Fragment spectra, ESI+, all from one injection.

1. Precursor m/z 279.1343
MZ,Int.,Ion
188.0944,0.05,
203.1181,0.32,C12H15N2O+ (C2H4O3 lost)
219.0571,0.20,
237.1483,0.03,
247.1079,1.00,C13H15N2O3+ (CH4O lost)
261.1230,0.11,
261.1608,0.05,
279.1338,0.45,precursor
Call: Likely formula C14H18N2O4 ([M+H]+, ion C14H19N2O4+). It comes off at 298 s.
Ranked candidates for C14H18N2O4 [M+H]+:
COCC(=O)N(c1c(C)cccc1C)N1CCOC1=O, p=18%
none of these, p=82%

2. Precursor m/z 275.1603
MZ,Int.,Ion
56.9718,0.09,
72.0814,0.29,C4H10N+
84.0449,0.28,C4H6NO+
86.0969,0.33,C5H12N+
105.0004,0.09,
109.0652,0.22,C7H9O+
132.1021,1.00,C6H14NO2+
144.0656,0.25,C6H10NO3+
154.1344,0.11,
177.0544,0.26,
198.1126,0.11,C10H16NO3+ (C2H7NO2 lost)
199.1891,0.09,
243.0358,0.11,
251.8602,0.10,
257.1232,0.17,
257.1532,0.22,
258.1335,0.26,C12H20NO5+ (NH3 lost)
Call: Likely formula C12H22N2O5 ([M+H]+, ion C12H23N2O5+). Likely class: Carboxylic acids and derivatives. It comes off at 300 s.
Ranked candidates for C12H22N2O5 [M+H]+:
COC(=O)C(N)CCC(=O)NC(C(=O)OC)C(C)C (in silico), p=14%
none of these, p=86%

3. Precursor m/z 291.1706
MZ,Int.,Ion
83.0603,0.01,C4H7N2+
97.9964,0.01,
183.9533,0.02,
184.7779,0.01,
202.1231,0.02,C13H16NO+ (C3H7NO2 lost)
206.7858,0.01,
222.2671,0.01,
235.0557,0.01,
245.1287,0.01,C14H17N2O2+ (C2H6O lost)
245.1651,0.15,C15H21N2O+ (CH2O2 lost)
247.1805,0.04,C15H23N2O+ (CO2 lost)
273.1234,0.04,
291.1702,1.00,precursor
Call: Likely formula C16H22N2O3 ([M+H]+, ion C16H23N2O3+). It comes off at 300 s.

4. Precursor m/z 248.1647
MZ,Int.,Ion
77.9970,0.01,C4NO+
97.0808,0.01,
109.0651,0.02,C7H9O+
131.0420,0.01,
136.0753,0.02,C8H10NO+
146.0966,0.01,C10H12N+
148.0756,0.02,C9H10NO+
158.0966,0.01,C11H12N+ (C4H10O2 lost)
172.1118,0.03,C12H14N+ (C3H8O2 lost)
174.0916,0.08,C11H12NO+ (C4H10O lost)
186.1272,0.01,
187.0662,0.01,
188.1068,0.01,C12H14NO+ (C3H8O lost)
188.1434,0.01,C13H18N+ (C2H4O2 lost)
190.1229,0.06,C12H16NO+ (C3H6O lost)
192.1017,0.04,C11H14NO2+ (C4H8 lost)
202.1588,0.01,C14H20N+ (CH2O2 lost)
203.1824,0.01,
212.1433,0.03,C15H18N+ (2 H2O lost)
221.7641,0.02,
224.8991,0.04,
224.9276,0.18,
225.0435,0.06,
227.0215,0.01,
230.1174,0.01,
230.1541,0.20,C15H20NO+ (H2O lost)
242.9102,0.01,
248.1643,1.00,precursor
Call: Likely formula C15H21NO2 ([M+H]+, ion C15H22NO2+). It comes off at 307 s.
Ranked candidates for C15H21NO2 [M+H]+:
Cc1cccc(C(=O)C2CC(C)(C)OC2(C)C)n1, p=5%
Cc1ccnc(C(=O)C2CC(C)(C)OC2(C)C)c1, p=5%
none of these, p=90%

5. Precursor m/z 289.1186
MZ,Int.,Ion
57.9312,0.01,
61.0477,0.01,
103.1181,0.01,
105.8912,0.01,
121.0905,0.01,
161.9250,0.01,
197.9366,0.01,
215.0817,0.06,C12H11N2O2+ (C3H6O2 lost)
216.0896,0.01,
219.0659,0.01,C12H11O4+ (C3H6N2 lost)
229.0860,0.01,C14H13O3+ (CH4N2O lost)
229.0977,0.02,C13H13N2O2+ (C2H4O2 lost)
230.1056,0.01,
243.1132,0.04,C14H15N2O2+ (CH2O2 lost)
245.1287,0.06,C14H17N2O2+ (CO2 lost)
254.1181,0.01,
271.1080,0.21,C15H15N2O3+ (H2O lost)
271.1433,0.01,
289.1185,1.00,precursor
Call: Likely formula C15H16N2O4 ([M+H]+, ion C15H17N2O4+). It comes off at 309 s.

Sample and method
Listed for the study as a whole: Synechococcus, environmental samples
Mass spectrometer: Orbitrap QExactive HF
Preparation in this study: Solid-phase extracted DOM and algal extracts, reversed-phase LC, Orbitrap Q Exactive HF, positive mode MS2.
Run details: material: algal extract
Project: DOM Interlab-LCMS 2021 - lab15
Tags: DOM, Interlab Study
Accession: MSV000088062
